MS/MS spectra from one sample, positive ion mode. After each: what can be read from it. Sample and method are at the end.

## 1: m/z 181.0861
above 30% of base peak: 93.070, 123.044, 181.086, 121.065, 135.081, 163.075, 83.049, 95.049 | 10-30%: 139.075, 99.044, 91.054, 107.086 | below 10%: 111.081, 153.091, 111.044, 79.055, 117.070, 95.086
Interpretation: The ion is C10H13O3+. May be an in-source fragment. (p = 1.00). Eluted at 2.9 min.
Peak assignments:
- 181.086 C10H13O3+ (precursor)
- 163.075 C10H11O2+ loss of H2O
- 153.091 C9H13O2+ loss of CO
- 139.075 C8H11O2+ loss of C2H2O
- 123.044 C7H7O2+ loss of C3H6O
- 117.070 C9H9+ loss of CH2O2 + H2O
- 111.081 C7H11O+ loss of C3H2O2
- 111.044 C6H7O2+ loss of C4H6O
- 107.086 C8H11+ loss of C2H2O3
- 99.044 C5H7O2+ loss of C5H6O
- 95.086 C7H11+ loss of C3H2O3
- 95.049 C6H7O+ loss of C4H6O2
- 93.070 C7H9+ loss of C3H4O3
- 91.054 C7H7+ loss of C3H6O3
- 83.049 C5H7O+ loss of C5H6O2
- 79.055 C6H7+ loss of C4H6O3

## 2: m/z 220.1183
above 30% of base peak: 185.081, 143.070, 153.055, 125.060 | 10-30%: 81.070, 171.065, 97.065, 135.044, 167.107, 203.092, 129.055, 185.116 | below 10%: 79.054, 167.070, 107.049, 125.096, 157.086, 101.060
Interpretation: Likely formula C9H14O5 ([M+NH4]+, ion C9H18NO5+). (p = 0.93). Eluted at 3.0 min.
Peak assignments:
- 203.092 C9H15O5+ loss of NH3
- 185.081 C9H13O4+ loss of H2O + NH3
- 171.065 C8H11O4+ loss of CH7NO
- 167.070 C9H11O3+ loss of 2 H2O + NH3
- 157.086 C8H13O3+ loss of CH5NO2
- 153.055 C8H9O3+ loss of CH9NO2
- 143.070 C7H11O3+ loss of C2H7NO2
- 135.044 C8H7O2+ loss of CH11NO3
- 129.055 C6H9O3+ loss of C3H9NO2
- 125.096 C8H13O+ loss of CH5NO4
- 107.049 C7H7O+ loss of C2H11NO4
- 101.060 C5H9O2+ loss of C4H9NO3
- 97.065 C6H9O+ loss of C3H9NO4
- 81.070 C6H9+ loss of C3H9NO5
- 79.054 C6H7+ loss of C3H11NO5

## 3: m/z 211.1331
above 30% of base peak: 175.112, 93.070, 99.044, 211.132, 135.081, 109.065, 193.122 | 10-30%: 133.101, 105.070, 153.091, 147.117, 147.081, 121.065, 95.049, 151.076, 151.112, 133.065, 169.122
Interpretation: The ion is C12H19O3+. (p = 1.00). Eluted at 3.0 min.
Peak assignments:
- 211.132 C12H19O3+ (precursor)
- 193.122 C12H17O2+ loss of H2O
- 175.112 C12H15O+ loss of 2 H2O
- 169.122 C10H17O2+ loss of C2H2O
- 153.091 C9H13O2+ loss of C3H6O
- 151.112 C10H15O+ loss of C2H4O2
- 151.076 C9H11O2+ loss of C3H8O
- 147.117 C11H15+ loss of CH2O2 + H2O
- 147.081 C10H11O+ loss of C2H8O2
- 133.065 C9H9O+ loss of C3H10O2
- 109.065 C7H9O+ loss of C5H10O2
- 105.070 C8H9+ loss of C4H10O3
- 99.044 C5H7O2+ loss of C7H12O
- 95.049 C6H7O+ loss of C6H12O2
- 93.070 C7H9+ loss of C5H10O3

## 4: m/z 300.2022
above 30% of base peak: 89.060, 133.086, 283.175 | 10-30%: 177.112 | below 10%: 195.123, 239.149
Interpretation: Best structure, with high confidence: Hexaethylene glycol, OCCOCCOCCOCCOCCOCCO (C12H26O7, [M+NH4]+). Likely class: Organooxygen compounds. (p = 0.95). Eluted at 3.0 min.
Candidates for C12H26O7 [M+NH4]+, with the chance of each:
- 0.95 Hexaethylene glycol, OCCOCCOCCOCCOCCOCCO
- 0.05 other
Peak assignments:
- 283.175 C12H27O7+ loss of NH3
- 195.123 C8H19O5+ (piece *OCCOCCOCCOCCO)
- 89.060 C4H9O2+ (piece *CCOCCO)

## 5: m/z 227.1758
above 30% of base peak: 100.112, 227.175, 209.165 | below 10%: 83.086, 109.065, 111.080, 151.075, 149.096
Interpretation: The ion is C12H23N2O2+. (p = 1.00). Eluted at 3.0 min.
Peak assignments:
- 227.175 C12H23N2O2+ (precursor)
- 209.165 C12H21N2O+ loss of H2O
- 100.112 C6H14N+ loss of C6H9NO2
- 83.086 C6H11+ loss of C6H12N2O2

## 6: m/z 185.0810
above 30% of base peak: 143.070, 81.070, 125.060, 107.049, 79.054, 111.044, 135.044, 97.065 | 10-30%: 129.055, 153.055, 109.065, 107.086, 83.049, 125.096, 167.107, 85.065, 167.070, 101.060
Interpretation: The ion is C9H13O4+. (p = 1.00) Co-elutes with scan 2, which gives this ion as a fragment: possibly formed in the source. Eluted at 3.0 min.
Peak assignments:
- 167.070 C9H11O3+ loss of H2O
- 153.055 C8H9O3+ loss of CH4O
- 143.070 C7H11O3+ loss of C2H2O
- 135.044 C8H7O2+ loss of CH6O2
- 129.055 C6H9O3+ loss of C3H4O
- 111.044 C6H7O2+ loss of C3H6O2
- 109.065 C7H9O+ loss of C2H4O3
- 107.086 C8H11+ loss of CH2O4
- 107.049 C7H7O+ loss of C2H6O3
- 101.060 C5H9O2+ loss of C4H4O2
- 97.065 C6H9O+ loss of C3H4O3
- 85.065 C5H9O+ loss of C4H4O3
- 83.049 C5H7O+ loss of C4H6O3
- 81.070 C6H9+ loss of C3H4O4
- 79.054 C6H7+ loss of C3H6O4

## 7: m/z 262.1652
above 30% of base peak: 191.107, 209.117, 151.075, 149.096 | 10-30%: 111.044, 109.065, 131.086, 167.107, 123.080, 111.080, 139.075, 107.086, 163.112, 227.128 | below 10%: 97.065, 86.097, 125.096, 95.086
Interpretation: The ion is C12H24NO5+. (p = 1.00). Eluted at 3.0 min.
Peak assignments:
- 227.128 C12H19O4+ loss of H2O + NH3
- 209.117 C12H17O3+ loss of 2 H2O + NH3
- 191.107 C12H15O2+ loss of H9NO3
- 167.107 C10H15O2+ loss of C2H9NO3
- 163.112 C11H15O+ loss of CH9NO4
- 151.075 C9H11O2+ loss of C3H13NO3
- 139.075 C8H11O2+ loss of C4H13NO3
- 131.086 C10H11+ loss of C2H13NO5
- 125.096 C8H13O+ loss of C4H11NO4
- 111.080 C7H11O+ loss of C5H13NO4
- 111.044 C6H7O2+ loss of C6H17NO3
- 109.065 C7H9O+ loss of C5H15NO4
- 107.086 C8H11+ loss of C4H13NO5
- 97.065 C6H9O+ loss of C6H15NO4
- 95.086 C7H11+ loss of C5H13NO5

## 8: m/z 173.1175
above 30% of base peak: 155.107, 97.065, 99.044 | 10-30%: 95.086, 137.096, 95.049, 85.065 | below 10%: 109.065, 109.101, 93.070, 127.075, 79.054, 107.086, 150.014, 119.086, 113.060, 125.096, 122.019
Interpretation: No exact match. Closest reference: gamma-Decalactone, CCCCCCC1CCC(=O)O1 ([M+H]+ 171.1380), shifted by +1.9793 (+O -CH2). (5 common, 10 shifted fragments) Likely C9H16O3, observed as [M+H]+. The scaffold is a hypothesis. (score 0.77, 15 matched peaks). Eluted at 3.0 min.
Peak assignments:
- 155.107 C9H15O2+ loss of H2O
- 137.096 C9H13O+ loss of 2 H2O
- 127.075 C7H11O2+ loss of C2H6O
- 125.096 C8H13O+ loss of CH4O2
- 119.086 C9H11+ loss of 3 H2O
- 113.060 C6H9O2+ loss of C3H8O
- 109.101 C8H13+ loss of CH2O2 + H2O
- 109.065 C7H9O+ loss of C2H8O2
- 107.086 C8H11+ loss of CH6O3
- 99.044 C5H7O2+ loss of C4H10O
- 97.065 C6H9O+ loss of C3H8O2
- 95.086 C7H11+ loss of C2H6O3
- 95.049 C6H7O+ loss of C3H10O2
- 93.070 C7H9+ loss of C2H8O3
- 85.065 C5H9O+ loss of C4H8O2
- 79.054 C6H7+ loss of C3H10O3

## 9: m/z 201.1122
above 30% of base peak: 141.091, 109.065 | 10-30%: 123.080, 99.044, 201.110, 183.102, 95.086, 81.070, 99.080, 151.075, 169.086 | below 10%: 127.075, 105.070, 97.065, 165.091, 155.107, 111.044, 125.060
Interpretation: Likely formula C10H16O4 ([M+H]+, ion C10H17O4+). (p = 0.86). Eluted at 3.1 min.
Peak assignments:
- 201.110 C10H17O4+ (precursor)
- 183.102 C10H15O3+ loss of H2O
- 169.086 C9H13O3+ loss of CH4O
- 155.107 C9H15O2+ loss of CH2O2
- 151.075 C9H11O2+ loss of CH6O2
- 141.091 C8H13O2+ loss of C2H4O2
- 127.075 C7H11O2+ loss of C3H6O2
- 109.065 C7H9O+ loss of C3H8O3
- 105.070 C8H9+ loss of C2H8O4
- 99.080 C6H11O+ loss of C4H6O3
- 99.044 C5H7O2+ loss of C5H10O2
- 97.065 C6H9O+ loss of C4H8O3
- 95.086 C7H11+ loss of C3H6O4
- 81.070 C6H9+ loss of C4H8O4

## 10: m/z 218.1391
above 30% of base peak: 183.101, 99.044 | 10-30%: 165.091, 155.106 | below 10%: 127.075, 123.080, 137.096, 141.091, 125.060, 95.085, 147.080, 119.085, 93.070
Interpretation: Likely formula C10H16O4 ([M+NH4]+, ion C10H20NO4+). (p = 0.99). Eluted at 3.1 min.
Candidates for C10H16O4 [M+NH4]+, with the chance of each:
- 0.22 6,9-dioxo-decanoic acid, CC(=O)CCC(=O)CCCCC(=O)O
- 0.78 other
Peak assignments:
- 183.101 C10H15O3+ loss of H2O + NH3
- 155.106 C9H15O2+ loss of CH5NO2
- 141.091 C8H13O2+ loss of C2H7NO2
- 137.096 C9H13O+ loss of CH7NO3
- 127.075 C7H11O2+ loss of C3H9NO2
- 99.044 C5H7O2+ loss of C5H13NO2

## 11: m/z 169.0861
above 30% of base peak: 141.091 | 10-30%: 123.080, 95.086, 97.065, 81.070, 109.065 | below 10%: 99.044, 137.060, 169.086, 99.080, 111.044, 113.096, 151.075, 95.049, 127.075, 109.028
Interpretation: The ion is C9H13O3+. (p = 1.00). Eluted at 3.1 min.
Peak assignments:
- 169.086 C9H13O3+ (precursor)
- 141.091 C8H13O2+ loss of CO
- 137.060 C8H9O2+ loss of CH4O
- 113.096 C7H13O+ loss of C2O2
- 111.044 C6H7O2+ loss of C3H6O
- 109.065 C7H9O+ loss of C2H4O2
- 99.080 C6H11O+ loss of C3H2O2
- 99.044 C5H7O2+ loss of C4H6O
- 97.065 C6H9O+ loss of C3H4O2
- 95.086 C7H11+ loss of C2H2O3
- 81.070 C6H9+ loss of C3H4O3

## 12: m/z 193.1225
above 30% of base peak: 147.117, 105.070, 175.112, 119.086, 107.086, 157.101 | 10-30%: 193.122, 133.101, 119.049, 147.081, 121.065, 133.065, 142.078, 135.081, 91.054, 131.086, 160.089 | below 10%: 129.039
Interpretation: The ion is C12H17O2+. (p = 1.00). Eluted at 3.1 min.
Peak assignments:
- 193.122 C12H17O2+ (precursor)
- 175.112 C12H15O+ loss of H2O
- 160.089 C11H12O+•
- 157.101 C12H13+ loss of 2 H2O
- 147.117 C11H15+ loss of CH2O2
- 147.081 C10H11O+ loss of C2H6O
- 142.078 C11H10+•
- 133.065 C9H9O+ loss of C3H8O
- 131.086 C10H11+ loss of C2H6O2
- 119.086 C9H11+ loss of C3H6O2
- 119.049 C8H7O+ loss of C4H10O
- 107.086 C8H11+ loss of C4H6O2
- 105.070 C8H9+ loss of C4H8O2
- 91.054 C7H7+ loss of C5H10O2

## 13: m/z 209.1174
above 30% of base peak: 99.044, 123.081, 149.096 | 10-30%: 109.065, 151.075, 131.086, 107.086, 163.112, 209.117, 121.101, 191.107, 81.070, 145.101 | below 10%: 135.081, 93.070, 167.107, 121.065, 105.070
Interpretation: The ion is C12H17O3+. (p = 1.00). Eluted at 3.1 min.
Peak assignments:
- 209.117 C12H17O3+ (precursor)
- 191.107 C12H15O2+ loss of H2O
- 167.107 C10H15O2+ loss of C2H2O
- 163.112 C11H15O+ loss of CH2O2
- 151.075 C9H11O2+ loss of C3H6O
- 131.086 C10H11+ loss of C2H6O3
- 109.065 C7H9O+ loss of C5H8O2
- 107.086 C8H11+ loss of C4H6O3
- 105.070 C8H9+ loss of C4H8O3
- 99.044 C5H7O2+ loss of C7H10O
- 93.070 C7H9+ loss of C5H8O3
- 81.070 C6H9+ loss of C6H8O3

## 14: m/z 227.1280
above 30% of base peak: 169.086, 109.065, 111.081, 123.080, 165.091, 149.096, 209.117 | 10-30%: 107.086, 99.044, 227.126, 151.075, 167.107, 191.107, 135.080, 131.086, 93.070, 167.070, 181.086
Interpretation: The ion is C12H19O4+. (p = 1.00). Eluted at 3.1 min.
Peak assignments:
- 227.126 C12H19O4+ (precursor)
- 209.117 C12H17O3+ loss of H2O
- 191.107 C12H15O2+ loss of 2 H2O
- 181.086 C10H13O3+ loss of C2H6O
- 169.086 C9H13O3+ loss of C3H6O
- 167.107 C10H15O2+ loss of C2H4O2
- 167.070 C9H11O3+ loss of C3H8O
- 151.075 C9H11O2+ loss of C3H8O2
- 131.086 C10H11+ loss of C2H8O4
- 111.081 C7H11O+ loss of C5H8O3
- 109.065 C7H9O+ loss of C5H10O3
- 107.086 C8H11+ loss of C4H8O4
- 99.044 C5H7O2+ loss of C7H12O2
- 93.070 C7H9+ loss of C5H10O4

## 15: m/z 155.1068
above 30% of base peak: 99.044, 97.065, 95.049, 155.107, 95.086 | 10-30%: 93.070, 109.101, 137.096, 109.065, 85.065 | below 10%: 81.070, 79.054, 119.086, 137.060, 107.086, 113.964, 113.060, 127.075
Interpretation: The ion is C9H15O2+. (p = 1.00). Eluted at 3.1 min.
Peak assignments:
- 155.107 C9H15O2+ (precursor)
- 137.096 C9H13O+ loss of H2O
- 119.086 C9H11+ loss of 2 H2O
- 109.101 C8H13+ loss of CH2O2
- 109.065 C7H9O+ loss of C2H6O
- 107.086 C8H11+ loss of CH4O2
- 99.044 C5H7O2+ loss of C4H8
- 97.065 C6H9O+ loss of C3H6O
- 95.086 C7H11+ loss of C2H4O2
- 95.049 C6H7O+ loss of C3H8O
- 93.070 C7H9+ loss of C2H6O2
- 85.065 C5H9O+ loss of C4H6O
- 81.070 C6H9+ loss of C3H6O2
- 79.054 C6H7+ loss of C3H8O2

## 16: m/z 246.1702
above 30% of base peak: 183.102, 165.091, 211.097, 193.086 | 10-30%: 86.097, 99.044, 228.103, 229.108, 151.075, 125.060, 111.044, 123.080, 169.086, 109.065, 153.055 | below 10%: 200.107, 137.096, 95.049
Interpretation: The ion is C12H24NO4+. (p = 0.97). Eluted at 3.2 min.
Peak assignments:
- 183.102 C10H15O3+ loss of C2H9NO
- 169.086 C9H13O3+ loss of C3H11NO
- 151.075 C9H11O2+ loss of C3H13NO2
- 137.096 C9H13O+ loss of C3H11NO3
- 111.044 C6H7O2+ loss of C6H17NO2
- 109.065 C7H9O+ loss of C5H15NO3
- 99.044 C5H7O2+ loss of C7H17NO2
- 95.049 C6H7O+ loss of C6H17NO3

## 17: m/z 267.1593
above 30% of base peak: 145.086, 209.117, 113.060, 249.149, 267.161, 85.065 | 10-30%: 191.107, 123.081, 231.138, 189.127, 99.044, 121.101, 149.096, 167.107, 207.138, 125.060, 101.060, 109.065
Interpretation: The ion is C15H23O4+. (p = 1.00). Eluted at 3.2 min.
Peak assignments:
- 267.161 C15H23O4+ (precursor)
- 249.149 C15H21O3+ loss of H2O
- 231.138 C15H19O2+ loss of 2 H2O
- 209.117 C12H17O3+ loss of C3H6O
- 207.138 C13H19O2+ loss of C2H4O2
- 191.107 C12H15O2+ loss of C3H8O2
- 189.127 C13H17O+ loss of C2H6O3
- 167.107 C10H15O2+ loss of C5H8O2
- 113.060 C6H9O2+ loss of C9H14O2
- 109.065 C7H9O+ loss of C8H14O3
- 101.060 C5H9O2+ loss of C10H14O2
- 99.044 C5H7O2+ loss of C10H16O2
- 85.065 C5H9O+ loss of C10H14O3

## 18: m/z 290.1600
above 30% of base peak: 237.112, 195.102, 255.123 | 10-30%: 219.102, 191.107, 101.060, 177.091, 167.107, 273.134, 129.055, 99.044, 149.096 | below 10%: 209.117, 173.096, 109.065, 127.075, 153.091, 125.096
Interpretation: The ion is C13H24NO6+. (p = 1.00). Eluted at 3.2 min.
Peak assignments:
- 273.134 C13H21O6+ loss of NH3
- 255.123 C13H19O5+ loss of H2O + NH3
- 237.112 C13H17O4+ loss of 2 H2O + NH3
- 219.102 C13H15O3+ loss of H9NO3
- 209.117 C12H17O3+ loss of CH7NO3
- 195.102 C11H15O3+ loss of C2H9NO3
- 191.107 C12H15O2+ loss of CH9NO4
- 177.091 C11H13O2+ loss of C2H11NO4
- 173.096 C12H13O+ loss of CH11NO5
- 167.107 C10H15O2+ loss of C3H9NO4
- 153.091 C9H13O2+ loss of C4H11NO4
- 129.055 C6H9O3+ loss of C7H15NO3
- 127.075 C7H11O2+ loss of C6H13NO4
- 125.096 C8H13O+ loss of C5H11NO5
- 109.065 C7H9O+ loss of C6H15NO5
- 101.060 C5H9O2+ loss of C8H15NO4
- 99.044 C5H7O2+ loss of C8H17NO4

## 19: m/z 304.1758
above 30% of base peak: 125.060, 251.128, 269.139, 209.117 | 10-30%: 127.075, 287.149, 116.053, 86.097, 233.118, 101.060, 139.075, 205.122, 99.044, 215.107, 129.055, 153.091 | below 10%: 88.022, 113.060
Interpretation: The ion is C14H26NO6+. (p = 1.00). Eluted at 3.2 min.
Peak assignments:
- 287.149 C14H23O6+ loss of NH3
- 269.139 C14H21O5+ loss of H2O + NH3
- 251.128 C14H19O4+ loss of 2 H2O + NH3
- 233.118 C14H17O3+ loss of H9NO3
- 215.107 C14H15O2+ loss of H11NO4
- 209.117 C12H17O3+ loss of C2H9NO3
- 205.122 C13H17O2+ loss of CH9NO4
- 153.091 C9H13O2+ loss of C5H13NO4
- 139.075 C8H11O2+ loss of C6H15NO4
- 129.055 C6H9O3+ loss of C8H17NO3
- 127.075 C7H11O2+ loss of C7H15NO4
- 113.060 C6H9O2+ loss of C8H17NO4
- 101.060 C5H9O2+
- 99.044 C5H7O2+

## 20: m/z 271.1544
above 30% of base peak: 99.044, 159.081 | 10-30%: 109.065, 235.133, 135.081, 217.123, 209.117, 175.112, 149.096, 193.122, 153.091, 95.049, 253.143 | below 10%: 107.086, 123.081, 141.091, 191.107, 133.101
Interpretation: The ion is C14H23O5+. (p = 1.00). Eluted at 3.2 min.
Peak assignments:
- 253.143 C14H21O4+ loss of H2O
- 235.133 C14H19O3+ loss of 2 H2O
- 217.123 C14H17O2+ loss of 3 H2O
- 209.117 C12H17O3+ loss of C2H6O2
- 193.122 C12H17O2+ loss of C2H6O3
- 191.107 C12H15O2+ loss of C2H8O3
- 175.112 C12H15O+ loss of C2H8O4
- 159.081 C11H11O+ loss of C3H12O4
- 153.091 C9H13O2+ loss of C5H10O3
- 141.091 C8H13O2+ loss of C6H10O3
- 109.065 C7H9O+ loss of C7H14O4
- 107.086 C8H11+ loss of C6H12O5
- 99.044 C5H7O2+ loss of C9H16O3
- 95.049 C6H7O+ loss of C8H16O4

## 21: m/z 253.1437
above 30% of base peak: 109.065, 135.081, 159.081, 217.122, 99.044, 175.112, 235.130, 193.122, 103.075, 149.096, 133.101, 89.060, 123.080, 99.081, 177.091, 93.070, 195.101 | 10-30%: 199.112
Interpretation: The ion is C14H21O4+. (p = 1.00). Eluted at 3.3 min.
Peak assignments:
- 217.122 C14H17O2+ loss of 2 H2O
- 199.112 C14H15O+ loss of 3 H2O
- 195.101 C11H15O3+ loss of C3H6O
- 193.122 C12H17O2+ loss of C2H4O2
- 177.091 C11H13O2+ loss of C3H8O2
- 175.112 C12H15O+ loss of C2H6O3
- 159.081 C11H11O+ loss of C3H10O3
- 109.065 C7H9O+ loss of C7H12O3
- 103.075 C5H11O2+ loss of C9H10O2
- 99.081 C6H11O+ loss of C8H10O3
- 99.044 C5H7O2+ loss of C9H14O2
- 93.070 C7H9+ loss of C7H12O4

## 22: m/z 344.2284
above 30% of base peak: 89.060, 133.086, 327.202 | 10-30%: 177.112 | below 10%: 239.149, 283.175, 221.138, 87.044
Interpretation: Best structure, with high confidence: heptaethylene glycol, OCCOCCOCCOCCOCCOCCOCCO (C14H30O8, [M+NH4]+). Likely class: Organooxygen compounds. (p = 0.96). Eluted at 3.3 min.
Candidates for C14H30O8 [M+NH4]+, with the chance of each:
- 0.96 heptaethylene glycol, OCCOCCOCCOCCOCCOCCOCCO
- 0.04 other
Peak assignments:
- 327.202 C14H31O8+ loss of NH3
- 177.112 C8H17O4+ (piece *CCOCCOCCOCCO)
- 89.060 C4H9O2+ (piece *CCOCCO)

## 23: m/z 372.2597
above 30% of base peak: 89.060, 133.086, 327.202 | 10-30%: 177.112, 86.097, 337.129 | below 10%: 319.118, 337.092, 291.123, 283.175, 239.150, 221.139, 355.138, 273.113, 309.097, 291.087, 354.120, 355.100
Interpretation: The ion is C16H38NO8+. Likely class: Organooxygen compounds. (p = 0.96). Eluted at 3.3 min.
Peak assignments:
- 327.202 C14H31O8+ loss of C2H7N
- 283.175 C12H27O7+ loss of C4H11NO
- 239.150 C10H23O6+ loss of C6H15NO2
- 177.112 C8H17O4+ loss of C8H21NO4
- 89.060 C4H9O2+

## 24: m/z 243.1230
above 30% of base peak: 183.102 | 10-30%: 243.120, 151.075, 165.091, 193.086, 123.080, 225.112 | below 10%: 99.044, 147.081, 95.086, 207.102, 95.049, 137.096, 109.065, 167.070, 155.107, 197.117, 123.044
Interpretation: Likely formula C12H18O5 ([M+H]+, ion C12H19O5+). (p = 0.83). Eluted at 3.4 min.
Peak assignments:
- 243.120 C12H19O5+ (precursor)
- 225.112 C12H17O4+ loss of H2O
- 207.102 C12H15O3+ loss of 2 H2O
- 197.117 C11H17O3+ loss of CH2O2
- 193.086 C11H13O3+ loss of CH6O2
- 183.102 C10H15O3+ loss of C2H4O2
- 167.070 C9H11O3+ loss of C3H8O2
- 155.107 C9H15O2+ loss of C3H4O3
- 151.075 C9H11O2+ loss of C3H8O3
- 147.081 C10H11O+ loss of C2H8O4
- 137.096 C9H13O+ loss of C3H6O4
- 123.044 C7H7O2+ loss of C5H12O3
- 109.065 C7H9O+ loss of C5H10O4
- 99.044 C5H7O2+ loss of C7H12O3
- 95.086 C7H11+ loss of C5H8O5
- 95.049 C6H7O+ loss of C6H12O4

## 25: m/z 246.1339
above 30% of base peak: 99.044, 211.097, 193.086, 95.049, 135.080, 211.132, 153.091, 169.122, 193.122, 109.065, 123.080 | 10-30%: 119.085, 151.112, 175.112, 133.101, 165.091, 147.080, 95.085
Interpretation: Likely formula C11H16O5 ([M+NH4]+, ion C11H20NO5+). (p = 1.00). Eluted at 3.5 min.
Peak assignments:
- 211.097 C11H15O4+ loss of H2O + NH3
- 193.086 C11H13O3+ loss of 2 H2O + NH3
- 169.122 C10H17O2+ loss of CH3NO3
- 153.091 C9H13O2+ loss of C2H7NO3
- 151.112 C10H15O+ loss of CH5NO4
- 147.080 C10H11O+ loss of CH9NO4
- 119.085 C9H11+ loss of C2H9NO5
- 109.065 C7H9O+ loss of C4H11NO4
- 99.044 C5H7O2+ loss of C6H13NO3
- 95.085 C7H11+ loss of C4H9NO5
- 95.049 C6H7O+ loss of C5H13NO4

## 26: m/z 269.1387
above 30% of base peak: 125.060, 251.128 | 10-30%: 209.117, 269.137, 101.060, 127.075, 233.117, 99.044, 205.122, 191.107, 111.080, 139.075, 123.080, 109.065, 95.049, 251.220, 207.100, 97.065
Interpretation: The ion is C14H21O5+. (p = 0.98). Eluted at 3.5 min.
Peak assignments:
- 269.137 C14H21O5+ (precursor)
- 251.128 C14H19O4+ loss of H2O
- 233.117 C14H17O3+ loss of 2 H2O
- 209.117 C12H17O3+ loss of C2H4O2
- 205.122 C13H17O2+ loss of CH2O2 + H2O
- 191.107 C12H15O2+ loss of C2H6O3
- 139.075 C8H11O2+ loss of C6H10O3
- 127.075 C7H11O2+ loss of C7H10O3
- 111.080 C7H11O+ loss of C7H10O4
- 109.065 C7H9O+ loss of C7H12O4
- 101.060 C5H9O2+ loss of C9H12O3
- 99.044 C5H7O2+ loss of C9H14O3
- 97.065 C6H9O+ loss of C8H12O4
- 95.049 C6H7O+ loss of C8H14O4

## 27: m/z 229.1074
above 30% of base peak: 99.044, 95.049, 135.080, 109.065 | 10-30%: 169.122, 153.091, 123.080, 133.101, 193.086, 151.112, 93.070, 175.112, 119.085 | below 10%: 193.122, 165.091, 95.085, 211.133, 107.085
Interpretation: The ion is C11H17O5+. Another ion of the same compound would help confirm this. (p = 0.98). Eluted at 3.5 min.
Peak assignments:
- 193.086 C11H13O3+ loss of 2 H2O
- 153.091 C9H13O2+ loss of C2H4O3
- 151.112 C10H15O+ loss of CH2O4
- 119.085 C9H11+ loss of C2H6O5
- 109.065 C7H9O+ loss of C4H8O4
- 107.085 C8H11+ loss of C3H6O5
- 99.044 C5H7O2+ loss of C6H10O3
- 95.085 C7H11+ loss of C4H6O5
- 95.049 C6H7O+ loss of C5H10O4
- 93.070 C7H9+ loss of C4H8O5

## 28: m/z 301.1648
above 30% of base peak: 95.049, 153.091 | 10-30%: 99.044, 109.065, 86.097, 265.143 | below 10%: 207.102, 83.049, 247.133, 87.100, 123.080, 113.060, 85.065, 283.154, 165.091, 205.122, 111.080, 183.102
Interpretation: Best formula C15H24O6 as [M+H]+; not identified further. Eluted at 3.6 min.
Peak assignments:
- 283.154 C15H23O5+ loss of H2O
- 265.143 C15H21O4+ loss of 2 H2O
- 247.133 C15H19O3+ loss of 3 H2O
- 207.102 C12H15O3+ loss of C3H10O3
- 153.091 C9H13O2+ loss of C6H12O4
- 113.060 C6H9O2+ loss of C9H16O4
- 109.065 C7H9O+ loss of C8H16O5
- 99.044 C5H7O2+
- 95.049 C6H7O+
- 85.065 C5H9O+
- 83.049 C5H7O+

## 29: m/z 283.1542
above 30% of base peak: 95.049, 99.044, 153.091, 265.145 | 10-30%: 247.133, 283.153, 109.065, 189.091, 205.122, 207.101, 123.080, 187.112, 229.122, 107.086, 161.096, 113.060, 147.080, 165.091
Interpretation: The ion is C15H23O5+. (p = 1.00). Eluted at 3.6 min.
Peak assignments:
- 283.153 C15H23O5+ (precursor)
- 247.133 C15H19O3+ loss of 2 H2O
- 229.122 C15H17O2+ loss of 3 H2O
- 207.101 C12H15O3+ loss of C3H8O2
- 205.122 C13H17O2+ loss of C2H6O3
- 189.091 C12H13O2+ loss of C3H10O3
- 187.112 C13H15O+ loss of C2H8O4
- 161.096 C11H13O+ loss of C4H10O4
- 153.091 C9H13O2+ loss of C6H10O3
- 147.080 C10H11O+ loss of C5H12O4
- 113.060 C6H9O2+ loss of C9H14O3
- 109.065 C7H9O+ loss of C8H14O4
- 107.086 C8H11+ loss of C7H12O5
- 99.044 C5H7O2+ loss of C10H16O3
- 95.049 C6H7O+ loss of C9H16O4

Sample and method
Source given for the study: environmental samples
Mass spectrometer: Q Exactive
Preparation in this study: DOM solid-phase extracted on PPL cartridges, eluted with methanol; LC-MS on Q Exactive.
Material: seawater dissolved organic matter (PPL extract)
Extract: PPL solid-phase extraction, methanol
Setting: water depth 150 m
Title: DOM - Patagonia Fjord
Keywords: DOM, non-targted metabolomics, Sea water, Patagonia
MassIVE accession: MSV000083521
